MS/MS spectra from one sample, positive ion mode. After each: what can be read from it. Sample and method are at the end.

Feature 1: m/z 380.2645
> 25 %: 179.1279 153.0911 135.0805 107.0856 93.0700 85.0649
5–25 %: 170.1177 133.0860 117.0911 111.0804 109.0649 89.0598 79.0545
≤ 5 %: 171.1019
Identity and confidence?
Likely formula C18H34O7 ([M+NH4]+, ion C18H38NO7+). Eluted at 7.4 min.
Fragment ions: 179.1279 C8H19O4+; 171.1019 C9H15O3+; 170.1177 C9H16NO2+; 153.0911 C9H13O2+; 135.0805 C9H11O+; 133.0860 C6H13O3+; 117.0911 C6H13O2+; 111.0804 C7H11O+; 109.0649 C7H9O+; 107.0856 C8H11+; 93.0700 C7H9+; 89.0598 C4H9O2+; 85.0649 C5H9O+; 79.0545 C6H7+

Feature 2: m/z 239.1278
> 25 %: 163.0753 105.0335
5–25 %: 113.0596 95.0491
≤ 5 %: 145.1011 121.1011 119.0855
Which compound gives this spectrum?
Likely formula C13H18O4 ([M+H]+, ion C13H19O4+). Class: Benzene and substituted derivatives. Eluted at 7.5 min.
Fragment ions: 163.0753 C10H11O2+ loss of C3H8O2; 113.0596 C6H9O2+; 105.0335 C7H5O+; 95.0491 C6H7O+

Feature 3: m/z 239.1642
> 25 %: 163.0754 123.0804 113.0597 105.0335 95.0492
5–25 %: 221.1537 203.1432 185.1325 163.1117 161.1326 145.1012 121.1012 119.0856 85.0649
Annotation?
Composition C14H23O3+; not identified further. Eluted at 7.3 min.
Fragment ions: 221.1537 C14H21O2+ loss of H2O; 203.1432 C14H19O+ loss of 2 H2O; 185.1325 C14H17+ loss of 3 H2O; 163.1117 C11H15O+ loss of C3H8O2; 161.1326 C12H17+ loss of C2H6O3; 145.1012 C11H13+ loss of C3H10O3; 123.0804 C8H11O+; 119.0856 C9H11+; 113.0597 C6H9O2+; 105.0335 C7H5O+; 95.0492 C6H7O+; 85.0649 C5H9O+

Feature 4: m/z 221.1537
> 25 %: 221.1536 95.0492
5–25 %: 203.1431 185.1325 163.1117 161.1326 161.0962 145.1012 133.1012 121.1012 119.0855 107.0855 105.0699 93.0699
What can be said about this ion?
Composition C14H21O2+; not identified further. Eluted at 7.4 min.
Fragment ions: 221.1536 precursor; 203.1431 C14H19O+ loss of H2O; 185.1325 C14H17+ loss of 2 H2O; 163.1117 C11H15O+ loss of C3H6O; 161.1326 C12H17+ loss of C2H4O2; 161.0962 C11H13O+ loss of C3H8O; 145.1012 C11H13+ loss of C3H8O2; 133.1012 C10H13+ loss of C4H8O2; 119.0855 C9H11+; 107.0855 C8H11+; 105.0699 C8H9+; 95.0492 C6H7O+; 93.0699 C7H9+

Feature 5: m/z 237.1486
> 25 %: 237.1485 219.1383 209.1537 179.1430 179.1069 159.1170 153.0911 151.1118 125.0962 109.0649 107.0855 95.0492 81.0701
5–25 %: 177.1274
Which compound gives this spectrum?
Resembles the [M+H-2H2O]+ spectrum of Dihydroartemisinin (CC1CCC2C(C)C(O)OC3OC4(C)CCC1C32OO4, m/z 249.1485); the precursor differs by -C. Ion formula C14H21O3+. The formula is firmer than the structure. Eluted at 7.3 min.
Fragment ions: 237.1485 precursor; 219.1383 C14H19O2+ loss of H2O; 209.1537 C13H21O2+ loss of CO; 179.1069 C11H15O2+ loss of C3H6O; 177.1274 C12H17O+ loss of C2H4O2; 159.1170 C12H15+ loss of C2H6O3; 151.1118 C10H15O+ loss of C4H6O2; 109.0649 C7H9O+; 107.0855 C8H11+; 95.0492 C6H7O+; 81.0701 C6H9+

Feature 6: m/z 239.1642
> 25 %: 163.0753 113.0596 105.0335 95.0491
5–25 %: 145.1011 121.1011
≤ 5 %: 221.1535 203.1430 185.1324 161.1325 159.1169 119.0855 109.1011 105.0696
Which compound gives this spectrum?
Composition C14H23O3+; not identified further. Eluted at 7.6 min.
Fragment ions: 185.1324 C14H17+ loss of 3 H2O; 145.1011 C11H13+ loss of C3H10O3; 119.0855 C9H11+; 113.0596 C6H9O2+; 105.0335 C7H5O+; 95.0491 C6H7O+

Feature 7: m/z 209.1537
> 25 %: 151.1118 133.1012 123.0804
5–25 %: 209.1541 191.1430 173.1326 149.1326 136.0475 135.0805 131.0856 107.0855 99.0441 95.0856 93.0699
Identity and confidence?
Composition C13H21O2+; not identified further. Eluted at 7.4 min.
Fragment ions: 209.1541 precursor; 191.1430 C13H19O+ loss of H2O; 173.1326 C13H17+ loss of 2 H2O; 151.1118 C10H15O+ loss of C3H6O; 149.1326 C11H17+ loss of C2H4O2; 135.0805 C9H11O+ loss of C4H10O; 133.1012 C10H13+ loss of C3H8O2; 131.0856 C10H11+ loss of C3H10O2; 123.0804 C8H11O+ loss of C5H10O; 107.0855 C8H11+; 99.0441 C5H7O2+; 95.0856 C7H11+; 93.0699 C7H9+

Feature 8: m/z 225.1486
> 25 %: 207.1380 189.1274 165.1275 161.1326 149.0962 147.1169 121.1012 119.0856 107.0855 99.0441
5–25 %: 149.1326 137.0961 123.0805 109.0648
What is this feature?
Likely formula C13H20O3 ([M+H]+, ion C13H21O3+). Eluted at 7.3 min.
Fragment ions: 207.1380 C13H19O2+ loss of H2O; 189.1274 C13H17O+ loss of 2 H2O; 165.1275 C11H17O+ loss of C2H4O2; 161.1326 C12H17+ loss of CH2O2 + H2O; 149.1326 C11H17+ loss of C2H4O3; 149.0962 C10H13O+ loss of C3H8O2; 147.1169 C11H15+ loss of C2H6O3; 137.0961 C9H13O+ loss of C4H8O2; 123.0805 C8H11O+; 119.0856 C9H11+; 109.0648 C7H9O+; 107.0855 C8H11+; 99.0441 C5H7O2+

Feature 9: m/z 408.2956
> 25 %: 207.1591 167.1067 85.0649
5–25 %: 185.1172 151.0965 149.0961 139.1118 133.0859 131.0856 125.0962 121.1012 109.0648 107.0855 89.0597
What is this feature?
Likely formula C20H38O7 ([M+NH4]+, ion C20H42NO7+). Eluted at 7.5 min.
Fragment ions: 207.1591 C10H23O4+; 185.1172 C10H17O3+; 167.1067 C10H15O2+; 151.0965 C6H15O4+; 149.0961 C10H13O+; 139.1118 C9H15O+; 133.0859 C6H13O3+; 131.0856 C10H11+; 125.0962 C8H13O+; 109.0648 C7H9O+; 107.0855 C8H11+; 89.0597 C4H9O2+; 85.0649 C5H9O+

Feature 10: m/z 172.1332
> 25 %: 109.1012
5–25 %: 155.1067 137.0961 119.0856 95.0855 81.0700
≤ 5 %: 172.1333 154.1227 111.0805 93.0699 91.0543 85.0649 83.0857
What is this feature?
Composition C9H18NO2+; not identified further. Eluted at 7.4 min.
Fragment ions: 172.1333 precursor; 155.1067 C9H15O2+ loss of NH3; 137.0961 C9H13O+ loss of H2O + NH3; 119.0856 C9H11+ loss of 2 H2O + NH3; 109.1012 C8H13+ loss of CH5NO2; 95.0855 C7H11+ loss of C2H7NO2; 83.0857 C6H11+ loss of C3H7NO2; 81.0700 C6H9+ loss of C3H9NO2

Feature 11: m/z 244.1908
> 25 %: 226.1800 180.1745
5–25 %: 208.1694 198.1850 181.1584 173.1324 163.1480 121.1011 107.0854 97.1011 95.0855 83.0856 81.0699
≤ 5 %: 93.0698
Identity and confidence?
Likely formula C13H25NO3 ([M+H]+, ion C13H26NO3+). Class: Fatty Acyls. Eluted at 7.4 min.
Fragment ions: 226.1800 C13H24NO2+ loss of H2O; 208.1694 C13H22NO+ loss of 2 H2O; 198.1850 C12H24NO+ loss of CH2O2; 181.1584 C12H21O+ loss of CH5NO2; 180.1745 C12H22N+ loss of CH2O2 + H2O; 173.1324 C13H17+ loss of H9NO3; 163.1480 C12H19+ loss of CH7NO3; 107.0854 C8H11+; 97.1011 C7H13+; 95.0855 C7H11+; 93.0698 C7H9+; 83.0856 C6H11+; 81.0699 C6H9+
Structure candidates for C13H25NO3 [M+H]+, most likely first: 13-amino-13-oxotridecanoic acid, NC(=O)CCCCCCCCCCCC(=O)O (in silico): 0.21; other: 0.79

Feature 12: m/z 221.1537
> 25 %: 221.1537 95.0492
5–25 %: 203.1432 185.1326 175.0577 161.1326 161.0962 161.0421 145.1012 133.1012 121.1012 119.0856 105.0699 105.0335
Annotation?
Composition C14H21O2+; not identified further. Eluted at 7.5 min.
Fragment ions: 221.1537 precursor; 203.1432 C14H19O+ loss of H2O; 185.1326 C14H17+ loss of 2 H2O; 161.1326 C12H17+ loss of C2H4O2; 161.0962 C11H13O+ loss of C3H8O; 145.1012 C11H13+ loss of C3H8O2; 133.1012 C10H13+ loss of C4H8O2; 119.0856 C9H11+; 105.0699 C8H9+; 105.0335 C7H5O+; 95.0492 C6H7O+

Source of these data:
Source given for the study: environmental samples
Mass spectrometer: Q Exactive
Study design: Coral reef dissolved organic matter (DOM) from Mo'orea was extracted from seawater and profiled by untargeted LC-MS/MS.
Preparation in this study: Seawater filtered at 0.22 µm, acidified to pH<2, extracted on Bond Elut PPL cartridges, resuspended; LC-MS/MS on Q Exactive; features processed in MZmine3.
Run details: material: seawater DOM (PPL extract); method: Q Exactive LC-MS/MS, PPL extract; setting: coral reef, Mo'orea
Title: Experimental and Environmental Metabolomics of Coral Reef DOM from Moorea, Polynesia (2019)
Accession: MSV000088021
